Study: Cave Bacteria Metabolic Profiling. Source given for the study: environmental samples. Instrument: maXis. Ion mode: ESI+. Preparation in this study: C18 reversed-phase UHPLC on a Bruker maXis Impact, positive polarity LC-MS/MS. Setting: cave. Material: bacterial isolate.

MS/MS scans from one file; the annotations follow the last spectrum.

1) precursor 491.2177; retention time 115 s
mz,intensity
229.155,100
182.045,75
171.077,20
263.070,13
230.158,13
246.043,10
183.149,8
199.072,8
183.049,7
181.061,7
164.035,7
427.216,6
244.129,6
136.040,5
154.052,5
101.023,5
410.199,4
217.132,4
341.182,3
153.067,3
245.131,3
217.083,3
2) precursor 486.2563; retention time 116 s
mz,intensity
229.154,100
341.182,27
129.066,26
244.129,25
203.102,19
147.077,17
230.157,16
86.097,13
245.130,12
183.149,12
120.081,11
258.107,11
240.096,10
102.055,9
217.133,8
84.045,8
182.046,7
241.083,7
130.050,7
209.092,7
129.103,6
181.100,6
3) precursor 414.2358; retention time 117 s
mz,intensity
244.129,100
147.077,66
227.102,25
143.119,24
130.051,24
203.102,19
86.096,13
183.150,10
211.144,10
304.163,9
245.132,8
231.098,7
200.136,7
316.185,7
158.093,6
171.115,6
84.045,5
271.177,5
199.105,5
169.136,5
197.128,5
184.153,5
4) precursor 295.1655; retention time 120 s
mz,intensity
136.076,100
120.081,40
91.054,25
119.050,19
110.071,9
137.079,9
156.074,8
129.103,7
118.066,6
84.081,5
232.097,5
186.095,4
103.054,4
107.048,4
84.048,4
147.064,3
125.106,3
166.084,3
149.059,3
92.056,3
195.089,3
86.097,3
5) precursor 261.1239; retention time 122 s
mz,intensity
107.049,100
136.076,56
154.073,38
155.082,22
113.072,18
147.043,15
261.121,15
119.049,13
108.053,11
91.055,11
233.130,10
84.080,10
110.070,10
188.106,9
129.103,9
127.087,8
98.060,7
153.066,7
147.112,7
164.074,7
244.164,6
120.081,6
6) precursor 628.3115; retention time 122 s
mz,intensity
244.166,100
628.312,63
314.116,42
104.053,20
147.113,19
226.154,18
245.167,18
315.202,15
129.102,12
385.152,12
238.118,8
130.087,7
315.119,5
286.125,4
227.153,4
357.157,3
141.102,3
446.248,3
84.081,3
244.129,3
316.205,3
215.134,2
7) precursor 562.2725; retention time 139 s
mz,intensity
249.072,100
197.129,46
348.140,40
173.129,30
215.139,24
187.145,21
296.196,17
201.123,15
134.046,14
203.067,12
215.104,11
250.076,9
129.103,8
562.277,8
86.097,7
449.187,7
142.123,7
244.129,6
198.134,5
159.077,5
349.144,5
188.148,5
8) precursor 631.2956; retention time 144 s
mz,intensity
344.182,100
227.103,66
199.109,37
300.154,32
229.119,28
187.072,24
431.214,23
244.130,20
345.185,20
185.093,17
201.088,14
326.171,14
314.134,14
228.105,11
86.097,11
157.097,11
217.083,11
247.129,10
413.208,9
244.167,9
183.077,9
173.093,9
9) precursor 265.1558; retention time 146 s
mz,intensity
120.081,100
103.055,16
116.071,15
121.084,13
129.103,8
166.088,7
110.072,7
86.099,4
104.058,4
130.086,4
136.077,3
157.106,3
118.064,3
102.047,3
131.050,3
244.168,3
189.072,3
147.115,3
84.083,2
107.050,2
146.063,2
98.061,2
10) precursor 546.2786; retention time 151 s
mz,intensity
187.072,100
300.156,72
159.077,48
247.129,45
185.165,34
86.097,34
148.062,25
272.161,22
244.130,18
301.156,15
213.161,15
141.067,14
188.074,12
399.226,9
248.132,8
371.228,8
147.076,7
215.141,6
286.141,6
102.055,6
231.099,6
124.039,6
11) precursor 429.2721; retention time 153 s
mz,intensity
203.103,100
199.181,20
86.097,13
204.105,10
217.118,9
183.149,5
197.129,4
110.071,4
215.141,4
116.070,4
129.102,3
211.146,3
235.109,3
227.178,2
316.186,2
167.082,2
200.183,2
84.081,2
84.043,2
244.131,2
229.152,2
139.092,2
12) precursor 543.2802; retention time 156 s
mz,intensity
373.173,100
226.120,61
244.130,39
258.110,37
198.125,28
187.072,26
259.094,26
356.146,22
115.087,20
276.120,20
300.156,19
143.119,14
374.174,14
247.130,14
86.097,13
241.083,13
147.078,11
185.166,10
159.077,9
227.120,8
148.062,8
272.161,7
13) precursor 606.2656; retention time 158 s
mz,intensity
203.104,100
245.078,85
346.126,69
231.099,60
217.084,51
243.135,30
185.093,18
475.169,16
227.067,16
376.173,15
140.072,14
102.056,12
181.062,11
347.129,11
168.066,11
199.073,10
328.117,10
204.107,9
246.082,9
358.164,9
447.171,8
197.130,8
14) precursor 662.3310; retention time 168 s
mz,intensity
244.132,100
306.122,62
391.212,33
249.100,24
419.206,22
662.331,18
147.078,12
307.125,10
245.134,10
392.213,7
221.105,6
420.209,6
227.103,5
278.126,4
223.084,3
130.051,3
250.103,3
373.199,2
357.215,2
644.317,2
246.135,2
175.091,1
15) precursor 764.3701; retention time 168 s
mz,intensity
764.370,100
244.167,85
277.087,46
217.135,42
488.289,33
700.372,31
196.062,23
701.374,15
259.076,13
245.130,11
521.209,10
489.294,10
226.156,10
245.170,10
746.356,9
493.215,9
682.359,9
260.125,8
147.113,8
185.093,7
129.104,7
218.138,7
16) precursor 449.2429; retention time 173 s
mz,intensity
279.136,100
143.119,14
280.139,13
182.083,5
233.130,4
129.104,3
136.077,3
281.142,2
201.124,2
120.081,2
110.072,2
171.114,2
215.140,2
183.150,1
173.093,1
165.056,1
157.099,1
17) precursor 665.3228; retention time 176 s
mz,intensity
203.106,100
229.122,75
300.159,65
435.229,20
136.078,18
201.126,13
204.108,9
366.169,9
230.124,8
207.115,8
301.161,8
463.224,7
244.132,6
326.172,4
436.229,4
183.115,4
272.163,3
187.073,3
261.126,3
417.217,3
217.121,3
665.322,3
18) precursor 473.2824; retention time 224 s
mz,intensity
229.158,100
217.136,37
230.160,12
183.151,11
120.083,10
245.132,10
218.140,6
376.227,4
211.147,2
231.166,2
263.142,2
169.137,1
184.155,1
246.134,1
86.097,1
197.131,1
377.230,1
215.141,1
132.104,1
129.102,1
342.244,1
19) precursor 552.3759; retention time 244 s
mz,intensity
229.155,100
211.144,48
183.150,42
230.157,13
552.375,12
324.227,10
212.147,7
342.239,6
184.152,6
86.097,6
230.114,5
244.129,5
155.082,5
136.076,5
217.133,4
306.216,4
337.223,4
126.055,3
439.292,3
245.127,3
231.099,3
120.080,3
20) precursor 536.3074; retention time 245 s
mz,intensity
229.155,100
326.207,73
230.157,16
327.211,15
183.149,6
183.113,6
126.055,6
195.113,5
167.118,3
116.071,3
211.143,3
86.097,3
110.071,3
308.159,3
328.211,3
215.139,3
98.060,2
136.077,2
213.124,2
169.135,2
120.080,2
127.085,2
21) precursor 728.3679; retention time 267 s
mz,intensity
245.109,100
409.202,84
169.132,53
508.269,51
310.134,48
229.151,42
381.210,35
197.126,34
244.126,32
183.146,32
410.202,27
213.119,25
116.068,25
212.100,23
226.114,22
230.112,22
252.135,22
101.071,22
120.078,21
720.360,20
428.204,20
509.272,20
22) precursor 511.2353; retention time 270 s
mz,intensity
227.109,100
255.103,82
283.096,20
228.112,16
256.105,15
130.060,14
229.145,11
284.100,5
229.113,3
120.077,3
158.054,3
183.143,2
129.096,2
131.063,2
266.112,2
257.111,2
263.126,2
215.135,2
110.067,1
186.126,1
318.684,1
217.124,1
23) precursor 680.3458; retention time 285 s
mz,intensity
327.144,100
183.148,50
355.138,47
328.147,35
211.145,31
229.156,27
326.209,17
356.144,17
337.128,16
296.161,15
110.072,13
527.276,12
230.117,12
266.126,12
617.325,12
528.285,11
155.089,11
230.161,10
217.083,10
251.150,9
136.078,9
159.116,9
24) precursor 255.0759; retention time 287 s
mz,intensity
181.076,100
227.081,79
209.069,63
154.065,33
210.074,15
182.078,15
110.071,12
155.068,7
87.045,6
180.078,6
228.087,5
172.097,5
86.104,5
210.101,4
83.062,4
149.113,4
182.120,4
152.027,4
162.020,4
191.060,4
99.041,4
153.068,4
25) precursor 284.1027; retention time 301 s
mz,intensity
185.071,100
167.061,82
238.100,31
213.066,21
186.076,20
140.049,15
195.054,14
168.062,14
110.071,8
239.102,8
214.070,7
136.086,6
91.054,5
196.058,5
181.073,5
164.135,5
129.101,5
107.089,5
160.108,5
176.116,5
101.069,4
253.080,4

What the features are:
1 (491.2177): Ion C20H35N4O8S+, likely [M+H]+ of C20H34N4O8S; structure open. Likely class: Polypeptides. Confidence 0.98.
Annotated peaks: 246.043: C9H12NO5S+ | 244.129: C10H18N3O4+ | 229.155: C11H21N2O3+ | 199.072: C8H11N2O4+ | 183.149: C10H19N2O+ | 182.045: C8H8NO4+ | 181.061: C8H9N2O3+ | 171.077: C7H11N2O3+ | 164.035: C8H6NO3+ | 136.040: C7H6NO2+ | 101.023: C4H5O3+
2 (486.2563): Ion C21H36N5O8+, likely [M+H]+ of C21H35N5O8; structure open.
Annotated peaks: 341.182: C15H25N4O5+ | 244.129: C10H18N3O4+ | 241.083: C10H13N2O5+ | 229.154: C11H21N2O3+ | 217.133: C13H17N2O+ | 209.092: C10H13N2O3+ | 203.102: C8H15N2O4+ | 183.149: C10H19N2O+ | 181.100: C14H13+ | 147.077: C5H11N2O3+ | 130.050: C5H8NO3+ | 129.103: C6H13N2O+ | 129.066: C5H9N2O2+ | 120.081: C8H10N+ | 102.055: C4H8NO2+ | 86.097: C5H12N+ | 84.045: C4H6NO+
3 (414.2358): Ion C18H32N5O6+, likely [M+H]+ of C18H31N5O6; structure open. Confidence 0.91.
Annotated peaks: 316.185: C14H26N3O5+ loss of C4H6N2O | 271.177: C12H23N4O3+ | 244.129: C10H18N3O4+ | 231.098: C9H15N2O5+ | 227.102: C10H15N2O4+ | 211.144: C11H19N2O2+ | 203.102: C8H15N2O4+ | 199.105: C4H15N4O5+ | 197.128: C10H17N2O2+ | 183.150: C10H19N2O+ | 171.115: C13H15+ | 158.093: C6H12N3O2+ | 147.077: C5H11N2O3+ | 143.119: C7H15N2O+ | 130.051: C5H8NO3+ | 86.096: C5H12N+ | 84.045: C4H6NO+
4 (295.1655): Level 3: C15H22N2O4 | [M+H]+ | H-Tyr-Leu-OH or isomer | CC(C)CC(NC(=O)C(N)Cc1ccc(O)cc1)C(=O)O Ambiguous: H-Tyr-Ile-OH (CCC(C)C(NC(=O)C(N)Cc1ccc(O)cc1)C(=O)O) fits too.
Annotated peaks: 136.076: C8H10NO+ | 129.103: C6H13N2O+ | 120.081: C8H10N+ | 119.050: C8H7O+ | 91.054: C7H7+ | 86.097: C5H12N+ | 84.081: C5H10N+
5 (261.1239): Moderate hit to cyclo(tyrosyl-prolyl), O=C1C(Cc2ccc(O)cc2)N=C(O)C2CCCN12; C14H16N2O3 as [M+H]+. The formula is firmer than the structure.
Annotated peaks: 261.121: C14H17N2O3+ precursor | 233.130: C13H17N2O2+ loss of CO | 188.106: C12H14NO+ loss of C2H3NO2 | 155.082: C7H11N2O2+ | 153.066: C7H9N2O2+ | 147.043: C9H7O2+ | 136.076: C8H10NO+ | 127.087: C6H11N2O+ | 119.049: C8H7O+ | 113.072: C5H9N2O+ | 107.049: C7H7O+ | 98.060: C5H8NO+ | 91.055: C7H7+
6 (628.3115): Ion C27H46N7O8S+, likely [M+H]+ of C27H45N7O8S; structure open. Confidence 0.95.
Possible structures for C27H45N7O8S [M+H]+ (probability): 20% CSCCC(NC(=O)C(C)NC(=O)C1CCC(=O)N1)C(=O)NC(C)C(=O)N1CCCC1C(=O)NC(CCCCN)C(=O)O (in silico) | 80% not listed
Annotated peaks: 628.312: C27H46N7O8S+ precursor | 244.166: C11H22N3O3+ | 238.118: C11H16N3O3+ | 227.153: C15H19N2+ | 226.154: C11H20N3O2+ | 147.113: C6H15N2O2+ | 130.087: C6H12NO2+ | 129.102: C6H13N2O+ | 104.053: C4H10NS+
7 (562.2725): Ion C23H40N5O11+, likely [M+H]+ of C23H39N5O11; structure open.
Annotated peaks: 562.277: C23H40N5O11+ precursor | 449.187: C17H29N4O10+ | 244.129: C10H18N3O4+ | 215.139: C10H19N2O3+ | 215.104: C9H15N2O4+ | 203.067: C7H11N2O5+ | 201.123: C9H17N2O3+ | 197.129: C10H17N2O2+ | 187.145: C9H19N2O2+ | 173.129: C8H17N2O2+ | 159.077: C6H11N2O3+ | 142.123: C8H16NO+ | 129.103: C6H13N2O+ | 86.097: C5H12N+
8 (631.2956): Ion C26H43N6O12+, likely [M+H]+ of C26H42N6O12; structure open. Confidence 0.94.
Annotated peaks: 326.171: C15H24N3O5+ | 244.130: C10H18N3O4+ | 199.109: C9H15N2O3+ | 185.093: C8H13N2O3+ | 183.077: C8H11N2O3+ | 173.093: C7H13N2O3+ | 157.097: C7H13N2O2+ | 86.097: C5H12N+
9 (265.1558): Ion C14H21N2O3+, likely [M+H]+ of C14H20N2O3; structure open.
Annotated peaks: 166.088: C9H12NO2+ loss of C5H9NO | 129.103: C6H13N2O+ | 120.081: C8H10N+ | 116.071: C5H10NO2+ | 103.055: C8H7+
10 (546.2786): Ion C23H40N5O10+, likely [M+H]+ of C23H39N5O10; structure open.
Annotated peaks: 272.161: C12H22N3O4+ | 247.129: C10H19N2O5+ | 244.130: C10H18N3O4+ | 231.099: C9H15N2O5+ | 215.141: C10H19N2O3+ | 213.161: C11H21N2O2+ | 187.072: C7H11N2O4+ | 185.165: C10H21N2O+ | 159.077: C6H11N2O3+ | 147.076: C5H11N2O3+ | 141.067: C6H9N2O2+ | 124.039: C6H6NO2+ | 102.055: C4H8NO2+ | 86.097: C5H12N+
11 (429.2721): Ion C20H37N4O6+, likely [M+H]+ of C20H36N4O6; structure open. Likely class: Polypeptides.
Annotated peaks: 217.118: C9H17N2O4+ | 203.103: C8H15N2O4+ | 199.181: C11H23N2O+ | 197.129: C10H17N2O2+ | 183.149: C10H19N2O+ | 86.097: C5H12N+
12 (543.2802): Ion C23H39N6O9+, likely [M+H]+ of C23H38N6O9; structure open.
Annotated peaks: 300.156: C13H22N3O5+ | 272.161: C12H22N3O4+ | 258.110: C10H16N3O5+ | 244.130: C10H18N3O4+ | 226.120: C10H16N3O3+ | 198.125: C9H16N3O2+ | 185.166: C10H21N2O+ | 159.077: C6H11N2O3+ | 147.078: C5H11N2O3+ | 143.119: C7H15N2O+ | 115.087: C5H11N2O+ | 86.097: C5H12N+
13 (606.2656): Ion C24H40N5O13+, likely [M+H]+ of C24H39N5O13; structure open.
Possible structures for C24H39N5O13 [M+H]+ (probability): 6% CCC(C)C(NC(=O)C(CCC(=O)O)NC(=O)C(CC(=O)O)NC(=O)C(CCC(=O)O)NC(=O)C(N)C(C)O)C(=O)O (in silico) | 4% CC(C)CC(NC(=O)C(CCC(=O)O)NC(=O)C(CC(=O)O)NC(=O)C(CCC(=O)O)NC(=O)C(N)C(C)O)C(=O)O (in silico) | 90% not listed
Annotated peaks: 447.171: C17H27N4O10+ | 358.164: C15H24N3O7+ | 346.126: C13H20N3O8+ | 231.099: C9H15N2O5+ | 227.067: C9H11N2O5+ | 203.104: C8H15N2O4+ | 199.073: C8H11N2O4+ | 197.130: C10H17N2O2+ | 185.093: C8H13N2O3+ | 181.062: C8H9N2O3+ | 168.066: C8H10NO3+ | 140.072: C7H10NO2+ | 102.056: C4H8NO2+
14 (662.3310): Ion C29H44N9O9+, likely [M+H]+ of C29H43N9O9; structure open. Likely class: Polypeptides. Confidence 0.99.
Possible structures for C29H43N9O9 [M+H]+ (probability): 12% CC(C)CC(NC(=O)CNC(=O)C(Cc1cnc[nH]1)NC(=O)C1CCC(=O)N1)C(=O)N1CCCC1C(=O)NC(CCC(N)=O)C(=O)O (in silico) | 9% CCC(C)C(NC(=O)CNC(=O)C(Cc1cnc[nH]1)NC(=O)C1CCC(=O)N1)C(=O)N1CCCC1C(=O)NC(CCC(N)=O)C(=O)O (in silico) | 79% not listed
Annotated peaks: 662.331: C29H44N9O9+ precursor | 147.078: C5H11N2O3+
15 (764.3701): Ion C35H54N7O10S+, likely [M+H]+ of C35H53N7O10S; structure open. Confidence 0.95.
Annotated peaks: 764.370: C35H54N7O10S+ precursor | 746.356: C35H52N7O9S+ loss of H2O | 226.156: C11H20N3O2+ | 185.093: C8H13N2O3+ | 147.113: C6H15N2O2+ | 129.104: C6H13N2O+
16 (449.2429): Ion C22H33N4O6+, likely [M+H]+ of C22H32N4O6; structure open.
Possible structures for C22H32N4O6 [M+H]+ (probability): 17% CCC(C)C(NC(=O)CN)C(=O)N1CCCC1C(=O)NC(Cc1ccc(O)cc1)C(=O)O (in silico) | 3% CC(N)C(=O)NC(C(=O)N1CCCC1C(=O)NC(Cc1ccc(O)cc1)C(=O)O)C(C)C (in silico) | 3% CC(C)CC(NC(=O)CN)C(=O)N1CCCC1C(=O)NC(Cc1ccc(O)cc1)C(=O)O (in silico) | 77% not listed
Annotated peaks: 182.083: C9H12NO3+ | 143.119: C7H15N2O+
17 (665.3228): Ion C30H45N6O11+, likely [M+H]+ of C30H44N6O11; structure open. Confidence 0.95.
Possible structures for C30H44N6O11 [M+H]+ (probability): 10% CC(C)CC(N)C(=O)NC(CC(=O)O)C(=O)NC(C)C(=O)NC(Cc1ccc(O)cc1)C(=O)N1CCCC1C(=O)NC(CO)C(=O)O (in silico) | 90% not listed
Annotated peaks: 665.322: C30H45N6O11+ precursor | 207.115: C16H15+ | 201.126: C14H17O+ | 136.078: C8H10NO+
18 (473.2824): Ion C25H37N4O5+, likely [M+H]+ of C25H36N4O5; structure open. Confidence 0.99.
Possible structures for C25H36N4O5 [M+H]+ (probability): 19% CCC(C)C(NC(=O)C1CCCN1C(=O)C(Cc1ccccc1)NC(=O)C1CCCN1)C(=O)O (in silico) | 3% CC(C)CC(NC(=O)C1CCCN1C(=O)C(Cc1ccccc1)NC(=O)C1CCCN1)C(=O)O (in silico) | 78% not listed
Annotated peaks: 245.132: C19H17+ | 229.158: C16H21O+ | 183.151: C10H19N2O+ | 120.083: C8H10N+
19 (552.3759): Ion C28H50N5O6+, likely [M+H]+ of C28H49N5O6; structure open. Confidence 0.95.
Possible structures for C28H49N5O6 [M+H]+ (probability): 33% CC(C)CC(N)C(=O)N1CCCC1C(=O)NC(CC(C)C)C(=O)N1CCCC1C(=O)NC(CC(C)C)C(=O)O | 10% CCC(C)C(N)C(=O)N1CCCC1C(=O)NC(C(=O)N1CCCC1C(=O)NC(C(=O)O)C(C)CC)C(C)CC (in silico) | 57% not listed
Annotated peaks: 552.375: C28H50N5O6+ precursor | 244.129: C10H18N3O4+ | 230.114: C9H16N3O4+ | 229.155: C11H21N2O3+ | 211.144: C11H19N2O2+ | 183.150: C10H19N2O+ | 155.082: C7H11N2O2+ | 136.076: C8H10NO+ | 86.097: C5H12N+
20 (536.3074): Ion C26H42N5O7+, likely [M+H]+ of C26H41N5O7; structure open.
Possible structures for C26H41N5O7 [M+H]+ (probability): 10% CCC(C)C(NC(=O)C1CCCN1C(=O)C1CCCN1C(=O)C(NC(=O)C1CCC(=O)N1)C(C)C)C(=O)O (in silico) | 6% CC(C)CC(NC(=O)C1CCCN1C(=O)C1CCCN1C(=O)C(NC(=O)C1CCC(=O)N1)C(C)C)C(=O)O (in silico) | 84% not listed
Annotated peaks: 229.155: C11H21N2O3+ | 195.113: C10H15N2O2+ | 183.149: C10H19N2O+ | 183.113: C9H15N2O2+ | 126.055: C6H8NO2+
21 (728.3679): Formula only (level 4): C38H46FN9O5, [M+H]+.
Annotated peaks: 101.071: C4H9N2O+
22 (511.2353): Unknown.
23 (680.3458): No confident match or formula.
24 (255.0759): Ion C14H11N2O3+, likely [M+H]+ of C14H10N2O3; structure open.
Possible structures for C14H10N2O3 [M+H]+ (probability): 15% 9H-Pyrido(3,4-b)indole-3-carboxylic acid, 1-acetyl-, CC(=O)c1nc(C(=O)O)cc2c1[nH]c1ccccc12 | 10% O=C(O)c1cc2c([nH]c3ccccc32)c(C=CO)n1 (in silico) | 75% not listed
Annotated peaks: 227.081: C13H11N2O2+ loss of CO | 209.069: C13H9N2O+ loss of CH2O2 | 181.076: C12H9N2+ loss of C2H2O3 | 154.065: C11H8N+
25 (284.1027): Ion C15H14N3O3+, likely [M+H]+ of C15H13N3O3; structure open.
Possible structures for C15H13N3O3 [M+H]+ (probability): 51% 2-(9H-pyrido[3,4-b]indole-3-carbonylamino)propanoic acid, CC(NC(=O)c1cc2c(cn1)[nH]c1ccccc12)C(=O)O | 8% CC(NC(=O)c1nccc2c1[nH]c1ccccc12)C(=O)O (in silico) | 41% not listed
Annotated peaks: 238.100: C14H12N3O+ loss of CH2O2 | 213.066: C12H9N2O2+ loss of C3H5NO | 195.054: C12H7N2O+ loss of C3H7NO2 | 185.071: C11H9N2O+ loss of C4H5NO2 | 167.061: C11H7N2+ | 140.049: C10H6N+ | 136.086: C7H10N3+ | 110.071: C5H8N3+ | 91.054: C7H7+
